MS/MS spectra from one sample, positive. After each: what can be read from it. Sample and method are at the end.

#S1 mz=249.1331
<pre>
83.0497 / 14.9 C5H7O+
97.0652 / 8.5 C6H9O+
111.0443 / 100.0 C6H7O2+
112.0476 / 8.3
115.0755 / 60.3 C6H11O2+
116.0789 / 4.3
129.0546 / 20.7 C6H9O3+
143.0702 / 47.5 C7H11O3+
144.0736 / 4.6
155.0701 / 36.0
161.0807 / 24.6 C7H13O4+ loss of C4H8O2
173.0807 / 27.5 C8H13O4+ loss of C3H8O2
187.0963 / 35.4 C9H15O4+ loss of C2H6O2
188.0998 / 4.6
217.1068 / 34.1 C10H17O5+ loss of CH4O
218.1103 / 4.6
</pre>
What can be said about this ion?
The ion is C11H21O6+. Estimated probability 1.00. Eluted at 157 s.

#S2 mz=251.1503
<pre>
75.1004 / 12.6
89.0601 / 4.1
99.0809 / 8.3 C6H11O+
100.0761 / 41.7 C5H10NO+
111.0445 / 11.0 C6H7O2+
112.0476 / 4.1
114.0916 / 100.0 C6H12NO+
122.0966 / 6.4 C8H12N+
129.0546 / 5.1
149.0710 / 6.2 C8H9N2O+
153.0490 / 17.2
155.0702 / 8.1
163.0276 / 10.0
163.0628 / 4.3 C7H7N4O+ loss of C5H12O
166.1226 / 5.8 C10H16NO+ loss of C2H3N3O
173.0808 / 15.6 C9H9N4+ loss of C3H10O2
178.0611 / 4.5 C8H8N3O2+ loss of C4H11N
192.0767 / 5.0 C9H10N3O2+ loss of C3H9N
217.0383 / 5.2
217.1064 / 4.6
234.1236 / 24.8 C12H16N3O2+ loss of NH3
235.1268 / 4.3
251.1501 / 38.1 C12H19N4O2+ (precursor)
</pre>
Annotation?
Ion formula probably C12H19N4O2+. Estimated probability 0.51. Eluted at 154 s.

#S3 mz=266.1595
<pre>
75.1003 / 5.6
83.0497 / 10.4 C5H7O+
97.0652 / 8.9 C6H9O+
99.0808 / 5.6 C6H11O+
100.0760 / 7.7
111.0443 / 98.6 C6H7O2+
112.0476 / 7.3
114.0915 / 4.2
115.0755 / 58.1 C6H11O2+
116.0788 / 4.3
129.0546 / 33.1 C6H9O3+
143.0702 / 67.2 C7H11O3+
144.0735 / 6.7
149.0708 / 5.5
153.0489 / 12.7
155.0701 / 38.2
156.0735 / 4.1
161.0807 / 72.6 C7H13O4+
162.0840 / 6.8
163.0277 / 6.4
173.0807 / 37.8 C8H13O4+ loss of C3H11NO2
187.0963 / 61.8 C9H15O4+ loss of C2H9NO2
188.0997 / 7.6
199.0963 / 6.3 C10H15O4+ loss of CH9NO2
217.1068 / 100.0 C10H17O5+ loss of CH7NO
218.1102 / 14.4
249.1327 / 16.2 C11H21O6+ loss of NH3
255.0536 / 4.6
</pre>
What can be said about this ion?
C11H24NO6+; most likely C11H20O6 as [M+NH4]+. No structure assigned. Estimated probability 0.98. Eluted at 157 s.
Candidates for C11H20O6 [M+NH4]+, with the chance of each: 6-O-[2-(2-hydroxyethoxy)ethyl] 1-O-methyl hexanedioate, COC(=O)CCCCC(=O)OCCOCCO (in silico): 15% | O=C(O)CCCCCC(=O)OCCOCCO (in silico): 3% | something else: 82%

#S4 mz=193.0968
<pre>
88.0762 / 2.2 C4H10NO+
89.0601 / 1.6
94.0655 / 1.6 C6H8N+ loss of C4H5NO2
106.0654 / 2.7 C7H8N+ loss of C3H5NO2
121.0761 / 11.9 C7H9N2+ loss of C3H4O2
124.0758 / 5.9 C7H10NO+ loss of C3H3NO
133.0760 / 10.8 C8H9N2+ loss of C2H4O2
135.0439 / 7.6 C8H7O2+ loss of C2H6N2
137.1122 / 3.4
147.0915 / 2.0 C9H11N2+ loss of CH2O2
149.0708 / 17.2 C8H9N2O+ loss of C2H4O
149.1071 / 2.5 C9H13N2+ loss of CO2
160.0627 / 1.8
175.0865 / 39.8 C10H11N2O+ loss of H2O
176.0900 / 5.0
193.0971 / 100.0 C10H13N2O2+ (precursor)
</pre>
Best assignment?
The ion is C10H13N2O2+. Estimated probability 1.00. Eluted at 154 s.

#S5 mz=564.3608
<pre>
87.0446 / 11.7 C4H7O2+
89.0602 / 100.0 C4H9O2+
90.0635 / 4.1
131.0702 / 4.6 C6H11O3+
133.0859 / 69.5 C6H13O3+
134.0896 / 5.6
177.1120 / 20.3 C8H17O4+
547.3302 / 6.8 C24H51O13+ loss of NH3
</pre>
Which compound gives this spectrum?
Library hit: dodecaethylene glycol; C24H50O13; [M+NH4]+; OCCOCCOCCOCCOCCOCCOCCOCCOCCOCCOCCOCCO. Eluted at 154 s.

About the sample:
Source: Homo sapiens
MS platform: Q Exactive
Preparation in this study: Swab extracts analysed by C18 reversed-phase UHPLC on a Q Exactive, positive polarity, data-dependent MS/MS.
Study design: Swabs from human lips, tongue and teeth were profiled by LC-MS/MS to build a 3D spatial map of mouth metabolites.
Method: C18 RP-UHPLC, Q Exactive, positive mode
Material: mouth swab
Title: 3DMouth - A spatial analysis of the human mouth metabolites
Keywords: Human, Swab, Mouth, Teeth
